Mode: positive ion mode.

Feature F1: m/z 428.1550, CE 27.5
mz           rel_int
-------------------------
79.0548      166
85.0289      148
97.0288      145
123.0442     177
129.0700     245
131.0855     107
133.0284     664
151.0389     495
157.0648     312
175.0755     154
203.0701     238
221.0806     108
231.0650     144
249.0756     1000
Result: Fragments: 249.0756 C13H13O5+, 151.0389 C8H7O3+, 133.0284 C8H5O2+. Ion C19H26NO10+, likely [M+NH4]+ of C19H22O10; structure open.

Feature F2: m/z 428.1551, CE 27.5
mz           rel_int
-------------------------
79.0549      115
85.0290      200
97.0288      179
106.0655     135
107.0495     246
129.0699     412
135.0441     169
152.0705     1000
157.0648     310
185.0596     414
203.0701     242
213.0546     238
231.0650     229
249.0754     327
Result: Assigned ions: 185.0596 C12H9O2+, 152.0705 C8H10NO2+. Ion formula C19H26NO10+; adduct and structure open.

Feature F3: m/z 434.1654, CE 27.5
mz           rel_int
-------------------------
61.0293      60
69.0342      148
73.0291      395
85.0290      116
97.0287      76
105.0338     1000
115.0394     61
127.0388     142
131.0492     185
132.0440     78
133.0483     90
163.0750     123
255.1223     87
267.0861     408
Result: Peaks explained: 267.0861 C13H15O6+, 105.0338 C7H5O+, 73.0291 C3H5O2+. Ion C18H28NO11+, likely [M+NH4]+ of C18H24O11; structure open.
Candidates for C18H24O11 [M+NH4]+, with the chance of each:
O=C(OC1OC(COC2OCC(O)C(O)C2O)C(O)C(O)C1O)c1ccccc1 (0.10)
not listed (0.90)

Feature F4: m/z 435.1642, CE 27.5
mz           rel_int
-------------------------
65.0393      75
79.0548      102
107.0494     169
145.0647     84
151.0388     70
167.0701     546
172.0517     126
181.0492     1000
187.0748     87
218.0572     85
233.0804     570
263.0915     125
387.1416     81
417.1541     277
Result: Fragment formulas: 233.0804 C13H13O4+, 181.0492 C9H9O4+. Ion C22H27O9+, likely [M+H]+ of C22H26O9; structure open. Class: Furanoid lignans.
Candidates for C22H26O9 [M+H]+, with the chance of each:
Ciwujiatone, COc1cc(C(=O)C2COC(c3cc(OC)c(O)c(OC)c3)C2CO)cc(OC)c1O (0.45)
not listed (0.55)

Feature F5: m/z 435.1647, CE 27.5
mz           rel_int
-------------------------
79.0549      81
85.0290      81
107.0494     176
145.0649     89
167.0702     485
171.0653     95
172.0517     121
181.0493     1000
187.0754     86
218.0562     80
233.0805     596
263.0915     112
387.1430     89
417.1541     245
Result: Assigned ions: 417.1541 C22H25O8+, 263.0915 C14H15O5+, 233.0805 C13H13O4+, 181.0493 C9H9O4+, 167.0702 C9H11O3+, 107.0494 C7H7O+. Ion C22H27O9+, likely [M+H]+ of C22H26O9; structure open. Class: Furanoid lignans.
Candidates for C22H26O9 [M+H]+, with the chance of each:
Ciwujiatone, COc1cc(C(=O)C2COC(c3cc(OC)c(O)c(OC)c3)C2CO)cc(OC)c1O (0.45)
not listed (0.55)

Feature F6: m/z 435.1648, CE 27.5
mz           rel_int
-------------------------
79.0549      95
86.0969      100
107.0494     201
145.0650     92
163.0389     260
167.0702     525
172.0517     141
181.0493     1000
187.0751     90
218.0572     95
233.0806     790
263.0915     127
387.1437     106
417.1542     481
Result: Fragment formulas: 417.1542 C22H25O8+, 233.0806 C13H13O4+, 181.0493 C9H9O4+, 167.0702 C9H11O3+. Ion C22H27O9+, likely [M+H]+ of C22H26O9; structure open. Class: Furanoid lignans.
Candidates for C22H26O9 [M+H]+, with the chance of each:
Ciwujiatone, COc1cc(C(=O)C2COC(c3cc(OC)c(O)c(OC)c3)C2CO)cc(OC)c1O (0.45)
not listed (0.55)

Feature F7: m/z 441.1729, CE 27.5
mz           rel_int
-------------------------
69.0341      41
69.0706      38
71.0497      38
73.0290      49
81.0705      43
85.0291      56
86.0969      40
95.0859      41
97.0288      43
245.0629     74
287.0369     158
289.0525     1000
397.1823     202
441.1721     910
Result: Assigned ions: 397.1823 C18H30NaO8+, 289.0525 C9H14NaO9+, 287.0369 C9H12NaO9+, 245.0629 C8H14NaO7+, 85.0291 C4H5O2+, 73.0290 C3H5O2+. Ion C19H30NaO10+, likely [M+Na]+ of C19H30O10; structure open.

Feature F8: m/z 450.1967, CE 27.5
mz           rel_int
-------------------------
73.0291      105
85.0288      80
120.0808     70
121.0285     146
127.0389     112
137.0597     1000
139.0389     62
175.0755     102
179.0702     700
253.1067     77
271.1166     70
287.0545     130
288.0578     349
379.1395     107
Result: Fragments: 288.0578 C7H14NO11+, 179.0702 C10H11O3+, 137.0597 C8H9O2+, 121.0285 C7H5O2+. Ion formula probably C19H32NO11+.

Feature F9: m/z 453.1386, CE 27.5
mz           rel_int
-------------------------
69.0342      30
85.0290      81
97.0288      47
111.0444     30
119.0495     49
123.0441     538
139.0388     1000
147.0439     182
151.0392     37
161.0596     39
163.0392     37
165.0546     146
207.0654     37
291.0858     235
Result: Peaks explained: 291.0858 C15H15O6+, 147.0439 C9H7O2+, 139.0388 C7H7O3+, 123.0441 C7H7O2+. Ion C21H25O11+, likely [M+H]+ of C21H24O11; structure open. Class: Flavonoids.
Candidates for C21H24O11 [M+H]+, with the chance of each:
Catechin 7-O-glucopyranoside, OCC1OC(Oc2cc(O)c3c(c2)OC(c2ccc(O)c(O)c2)C(O)C3)C(O)C(O)C1O (0.50)
Catechin-5-O-glucoside, OCC1OC(Oc2cc(O)cc3c2CC(O)C(c2ccc(O)c(O)c2)O3)C(O)C(O)C1O (0.17)
Catechin 4'-O-glucopyranoside, OCC1OC(Oc2ccc(C3Oc4cc(O)cc(O)c4CC3O)cc2O)C(O)C(O)C1O (0.07)
Catechin 3'-glucoside, OCC1OC(Oc2cc(C3Oc4cc(O)cc(O)c4CC3O)ccc2O)C(O)C(O)C1O (0.05)
not listed (0.21)

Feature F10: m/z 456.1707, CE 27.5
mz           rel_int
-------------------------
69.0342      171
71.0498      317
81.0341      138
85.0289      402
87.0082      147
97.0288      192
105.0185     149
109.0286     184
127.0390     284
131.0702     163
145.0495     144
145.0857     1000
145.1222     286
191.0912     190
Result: Main product ions: 145.1222 C8H17O2+, 145.0857 C7H13O3+, 85.0289 C4H5O2+, 71.0498 C4H7O+. Ion formula C17H30NO13+; adduct and structure open.

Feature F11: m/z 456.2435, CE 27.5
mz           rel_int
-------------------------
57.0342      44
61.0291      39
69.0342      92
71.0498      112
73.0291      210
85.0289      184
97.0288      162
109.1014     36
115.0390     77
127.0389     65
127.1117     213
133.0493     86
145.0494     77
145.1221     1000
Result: Assigned ions: 145.1221 C8H17O2+, 127.1117 C8H15O+, 85.0289 C4H5O2+, 73.0291 C3H5O2+. Ion C19H38NO11+, likely [M+NH4]+ of C19H34O11; structure open. Class: Fatty Acyls.

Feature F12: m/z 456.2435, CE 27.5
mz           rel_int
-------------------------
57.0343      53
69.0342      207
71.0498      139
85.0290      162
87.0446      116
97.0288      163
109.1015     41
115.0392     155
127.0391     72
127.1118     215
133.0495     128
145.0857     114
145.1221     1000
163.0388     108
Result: Assigned ions: 145.1221 C8H17O2+, 127.1118 C8H15O+. Ion C19H38NO11+, likely [M+NH4]+ of C19H34O11; structure open. Class: Fatty Acyls.

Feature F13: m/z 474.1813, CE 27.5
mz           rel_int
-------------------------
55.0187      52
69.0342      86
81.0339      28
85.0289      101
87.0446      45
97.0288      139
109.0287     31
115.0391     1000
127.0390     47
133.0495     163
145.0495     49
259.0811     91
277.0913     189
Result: Peaks explained: 277.0913 C11H17O8+, 259.0811 C11H15O7+, 133.0495 C5H9O4+, 115.0391 C5H7O3+, 97.0288 C5H5O2+, 85.0289 C4H5O2+. Ion C17H32NO14+, likely [M+NH4]+ of C17H28O14; structure open. Class: Saccharolipids.
Candidates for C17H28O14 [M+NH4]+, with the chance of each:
O=C(O)CCCC(=O)OCC1OC(OC2(CO)OC(CO)C(O)C2O)C(O)C(O)C1O (0.16)
not listed (0.84)

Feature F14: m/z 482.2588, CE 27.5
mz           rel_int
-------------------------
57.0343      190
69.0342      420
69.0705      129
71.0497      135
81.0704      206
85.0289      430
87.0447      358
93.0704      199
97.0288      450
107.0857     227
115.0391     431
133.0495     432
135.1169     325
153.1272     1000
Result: Peaks explained: 153.1272 C10H17O+, 97.0288 C5H5O2+. Ion C21H40NO11+, likely [M+NH4]+ of C21H36O11; structure open.
Candidates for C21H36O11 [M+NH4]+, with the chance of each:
C=CC1(C)CCC(C(C)(C)OC2OC(COC3OCC(O)(CO)C3O)C(O)C(O)C2O)O1 (0.13)
CC1(C)C2CCC(O)(COC3OC(COC4OCC(O)(CO)C4O)C(O)C(O)C3O)C1C2 (0.04)
CC1(C)OC2(C)CCC1CC2OC1OC(COC2OCC(O)(CO)C2O)C(O)C(O)C1O (0.04)
Linalool oxide D 3-[apiosyl-(1->6)-glucoside], C=CC1(C)CCC(OC2OC(COC3OCC(O)(CO)C3O)C(O)C(O)C2O)C(C)(C)O1 (0.04)
not listed (0.75)

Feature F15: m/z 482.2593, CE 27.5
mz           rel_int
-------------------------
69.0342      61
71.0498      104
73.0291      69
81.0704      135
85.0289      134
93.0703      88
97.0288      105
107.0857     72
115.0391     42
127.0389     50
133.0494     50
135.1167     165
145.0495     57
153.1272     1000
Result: Fragments: 153.1272 C10H17O+, 135.1167 C10H15+, 81.0704 C6H9+. Ion C21H40NO11+, likely [M+NH4]+ of C21H36O11; structure open.
Candidates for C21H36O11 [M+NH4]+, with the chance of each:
C=CC1(C)CCC(C(C)(C)OC2OC(COC3OCC(O)(CO)C3O)C(O)C(O)C2O)O1 (0.13)
CC1(C)C2CCC(O)(COC3OC(COC4OCC(O)(CO)C4O)C(O)C(O)C3O)C1C2 (0.04)
CC1(C)OC2(C)CCC1CC2OC1OC(COC2OCC(O)(CO)C2O)C(O)C(O)C1O (0.04)
Linalool oxide D 3-[apiosyl-(1->6)-glucoside], C=CC1(C)CCC(OC2OC(COC3OCC(O)(CO)C3O)C(O)C(O)C2O)C(C)(C)O1 (0.04)
not listed (0.75)

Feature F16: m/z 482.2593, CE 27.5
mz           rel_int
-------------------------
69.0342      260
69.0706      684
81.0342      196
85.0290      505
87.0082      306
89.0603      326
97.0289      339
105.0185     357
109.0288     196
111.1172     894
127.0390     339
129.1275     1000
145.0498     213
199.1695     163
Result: Peaks explained: 129.1275 C8H17O+, 111.1172 C8H15+, 69.0706 C5H9+. Ion C21H40NO11+, likely [M+NH4]+ of C21H36O11; structure open. Class: Fatty Acyls.

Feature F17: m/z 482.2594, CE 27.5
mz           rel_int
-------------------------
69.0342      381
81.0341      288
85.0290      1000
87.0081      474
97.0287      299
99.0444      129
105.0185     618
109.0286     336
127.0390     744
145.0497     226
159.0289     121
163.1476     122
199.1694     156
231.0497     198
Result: Ion C21H40NO11+, likely [M+NH4]+ of C21H36O11; structure open.

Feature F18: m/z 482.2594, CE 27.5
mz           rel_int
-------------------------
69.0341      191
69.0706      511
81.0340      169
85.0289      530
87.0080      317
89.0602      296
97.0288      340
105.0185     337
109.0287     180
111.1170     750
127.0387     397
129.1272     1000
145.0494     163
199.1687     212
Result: Peaks explained: 129.1272 C8H17O+, 111.1170 C8H15+. Ion C21H40NO11+, likely [M+NH4]+ of C21H36O11; structure open.

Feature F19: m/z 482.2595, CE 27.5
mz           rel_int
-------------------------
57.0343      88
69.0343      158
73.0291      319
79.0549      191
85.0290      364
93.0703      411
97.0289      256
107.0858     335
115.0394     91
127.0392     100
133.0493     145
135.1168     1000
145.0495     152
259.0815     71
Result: Main product ions: 135.1168 C10H15+, 93.0703 C7H9+. Ion C21H40NO11+, likely [M+NH4]+ of C21H36O11; structure open. Class: Prenol lipids.

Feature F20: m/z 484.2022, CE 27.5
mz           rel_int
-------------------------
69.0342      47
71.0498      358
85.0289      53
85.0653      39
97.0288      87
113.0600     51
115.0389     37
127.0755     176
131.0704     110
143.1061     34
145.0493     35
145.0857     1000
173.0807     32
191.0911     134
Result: Main product ions: 191.0911 C8H15O5+, 145.0857 C7H13O3+, 131.0704 C6H11O3+, 127.0755 C7H11O2+, 97.0288 C5H5O2+, 71.0498 C4H7O+. Ion C19H34NO13+, likely [M+NH4]+ of C19H30O13; structure open.

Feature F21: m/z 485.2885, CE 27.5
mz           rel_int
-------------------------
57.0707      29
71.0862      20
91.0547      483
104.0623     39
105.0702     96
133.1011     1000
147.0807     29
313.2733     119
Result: Peaks explained: 133.1011 C10H13+, 91.0547 C7H7+. C29H40O6, [M+H]+: CCCc1ccc(C2OC(C(O)CO)C3OC(c4ccc(CCC)cc4)OC(CCC)C3O2)cc1 or an isomer (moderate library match). Class: Benzenoids / Benzene and substituted derivatives.

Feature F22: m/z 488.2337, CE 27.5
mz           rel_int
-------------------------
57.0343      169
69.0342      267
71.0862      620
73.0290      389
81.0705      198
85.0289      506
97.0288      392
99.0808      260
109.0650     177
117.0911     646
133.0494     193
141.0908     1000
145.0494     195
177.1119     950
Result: Ion C19H38NO13+, likely [M+NH4]+ of C19H34O13; structure open. Class: Fatty Acyls.

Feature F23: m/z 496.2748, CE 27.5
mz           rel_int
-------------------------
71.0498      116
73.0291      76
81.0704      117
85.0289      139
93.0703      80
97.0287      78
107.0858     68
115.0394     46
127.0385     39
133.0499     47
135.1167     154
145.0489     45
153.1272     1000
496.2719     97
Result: Assigned ions: 153.1272 C10H17O+, 135.1167 C10H15+, 85.0289 C4H5O2+. Ion C22H42NO11+, likely [M+NH4]+ of C22H38O11; structure open.

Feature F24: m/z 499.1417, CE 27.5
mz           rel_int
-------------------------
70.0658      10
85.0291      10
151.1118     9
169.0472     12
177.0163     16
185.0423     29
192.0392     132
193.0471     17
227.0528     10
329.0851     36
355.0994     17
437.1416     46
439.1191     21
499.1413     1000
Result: Peaks explained: 437.1416 C19H26NaO10+, 329.0851 C12H18NaO9+. Ion C20H28NaO13+, likely [M+Na]+ of C20H28O13; structure open. Class: Saccharolipids.
Candidates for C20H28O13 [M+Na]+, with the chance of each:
COc1cc(O)cc(OC)c1OC1OC(COC(=O)CC(C)(O)CC(=O)O)C(O)C(O)C1O (0.45)
COc1cc(OC2OC(COC(=O)CC(C)(O)CC(=O)O)C(O)C(O)C2O)cc(OC)c1O (in silico) (0.04)
not listed (0.51)

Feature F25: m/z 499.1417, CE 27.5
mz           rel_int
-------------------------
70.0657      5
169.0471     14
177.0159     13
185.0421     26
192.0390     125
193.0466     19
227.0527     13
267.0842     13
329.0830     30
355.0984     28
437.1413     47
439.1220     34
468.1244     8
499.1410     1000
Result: Assigned ions: 437.1413 C19H26NaO10+, 185.0421 C6H10NaO5+. Ion C20H28NaO13+, likely [M+Na]+ of C20H28O13; structure open. Class: Saccharolipids.
Candidates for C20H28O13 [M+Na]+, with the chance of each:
COc1cc(O)cc(OC)c1OC1OC(COC(=O)CC(C)(O)CC(=O)O)C(O)C(O)C1O (0.45)
COc1cc(OC2OC(COC(=O)CC(C)(O)CC(=O)O)C(O)C(O)C2O)cc(OC)c1O (in silico) (0.04)
not listed (0.51)

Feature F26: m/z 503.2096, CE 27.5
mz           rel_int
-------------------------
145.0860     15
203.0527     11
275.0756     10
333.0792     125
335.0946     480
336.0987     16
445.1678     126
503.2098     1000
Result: Peaks explained: 445.1678 C18H30NaO11+, 335.0946 C11H20NaO10+. Ion C21H36NaO12+, likely [M+Na]+ of C21H36O12; structure open.

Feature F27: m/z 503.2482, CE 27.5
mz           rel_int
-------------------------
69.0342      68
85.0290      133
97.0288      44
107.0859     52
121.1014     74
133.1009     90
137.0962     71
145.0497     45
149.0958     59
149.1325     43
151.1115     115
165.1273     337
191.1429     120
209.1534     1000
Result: Main product ions: 209.1534 C13H21O2+, 191.1429 C13H19O+, 165.1273 C11H17O+, 85.0290 C4H5O2+. Ion C24H39O11+, likely [M+H]+ of C24H38O11; structure open. Class: Fatty Acyls.
Candidates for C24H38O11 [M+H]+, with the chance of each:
CC1=C(C=CC(C)OC2OC(COC3OCC(O)C(O)C3O)C(O)C(O)C2O)C(C)(C)CC(=O)C1 (0.25)
CC1=CC(=O)CC(C)(C)C1C=CC(C)OC1OC(COC2OC(CO)C(O)C2O)C(O)C(O)C1O (0.07)
CC1=C(C=CC(C)OC2OC(CO)C(O)C(O)C2OC2OCC(O)(CO)C2O)C(C)(C)CC(=O)C1 (0.05)
3-Oxo-alpha-ionol 9-[apiosyl-(1->6)-glucoside], CC1=CC(=O)CC(C)(C)C1C=CC(C)OC1OC(COC2OCC(O)(CO)C2O)C(O)C(O)C1O (0.03)
not listed (0.60)

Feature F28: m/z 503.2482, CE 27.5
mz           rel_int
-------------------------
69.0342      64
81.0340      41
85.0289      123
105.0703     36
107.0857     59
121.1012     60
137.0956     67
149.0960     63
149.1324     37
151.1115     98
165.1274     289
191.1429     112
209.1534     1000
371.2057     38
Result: Main product ions: 209.1534 C13H21O2+, 165.1274 C11H17O+, 85.0289 C4H5O2+. Ion C24H39O11+, likely [M+H]+ of C24H38O11; structure open. Class: Fatty Acyls.
Candidates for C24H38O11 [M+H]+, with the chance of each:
CC1=C(C=CC(C)OC2OC(COC3OCC(O)C(O)C3O)C(O)C(O)C2O)C(C)(C)CC(=O)C1 (0.25)
CC1=CC(=O)CC(C)(C)C1C=CC(C)OC1OC(COC2OC(CO)C(O)C2O)C(O)C(O)C1O (0.07)
CC1=C(C=CC(C)OC2OC(CO)C(O)C(O)C2OC2OCC(O)(CO)C2O)C(C)(C)CC(=O)C1 (0.05)
3-Oxo-alpha-ionol 9-[apiosyl-(1->6)-glucoside], CC1=CC(=O)CC(C)(C)C1C=CC(C)OC1OC(COC2OCC(O)(CO)C2O)C(O)C(O)C1O (0.03)
not listed (0.60)

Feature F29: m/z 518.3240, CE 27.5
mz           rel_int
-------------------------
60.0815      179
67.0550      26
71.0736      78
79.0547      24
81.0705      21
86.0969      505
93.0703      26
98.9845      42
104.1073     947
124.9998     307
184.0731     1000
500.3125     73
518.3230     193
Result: Fragments: 184.0731 C5H15NO4P+, 104.1073 C5H14NO+, 86.0969 C5H12N+. Fragments are those of a lysophosphatidylcholine. Mass fits LPC 18:3, C26H48NO7P, as [M+H]+.

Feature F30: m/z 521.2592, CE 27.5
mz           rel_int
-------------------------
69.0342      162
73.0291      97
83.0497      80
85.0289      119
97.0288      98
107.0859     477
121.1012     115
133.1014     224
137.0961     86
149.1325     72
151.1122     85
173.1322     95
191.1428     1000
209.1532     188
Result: Fragments: 209.1532 C13H21O2+, 191.1428 C13H19O+, 133.1014 C10H13+, 107.0859 C8H11+, 85.0289 C4H5O2+, 69.0342 C4H5O+. Ion formula C24H41O12+; adduct and structure open.

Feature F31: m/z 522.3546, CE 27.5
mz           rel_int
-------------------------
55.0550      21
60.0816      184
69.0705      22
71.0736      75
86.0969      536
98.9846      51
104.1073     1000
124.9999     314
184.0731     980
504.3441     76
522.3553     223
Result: Assigned ions: 184.0731 C5H15NO4P+, 124.9999 C2H6O4P+, 104.1073 C5H14NO+, 86.0969 C5H12N+. LPC 18:1, C26H52NO7P, [M+H]+; lysophosphatidylcholine by its class-specific fragments.

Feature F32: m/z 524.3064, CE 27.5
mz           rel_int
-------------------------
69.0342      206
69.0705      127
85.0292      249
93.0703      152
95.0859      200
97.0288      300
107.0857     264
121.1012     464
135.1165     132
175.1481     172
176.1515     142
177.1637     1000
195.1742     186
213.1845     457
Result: Ion C24H46NO11+, likely [M+NH4]+ of C24H42O11; structure open. Class: Prenol lipids.

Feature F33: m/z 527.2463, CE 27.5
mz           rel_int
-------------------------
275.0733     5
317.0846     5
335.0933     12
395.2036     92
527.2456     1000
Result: Peaks explained: 395.2036 C19H32NaO7+, 317.0846 C11H18NaO9+, 275.0733 C9H16NaO8+. Ion formula C24H40NaO11+; adduct and structure open.

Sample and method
Source given for the study: Clematis chinensis
MS platform: Q Exactive
Data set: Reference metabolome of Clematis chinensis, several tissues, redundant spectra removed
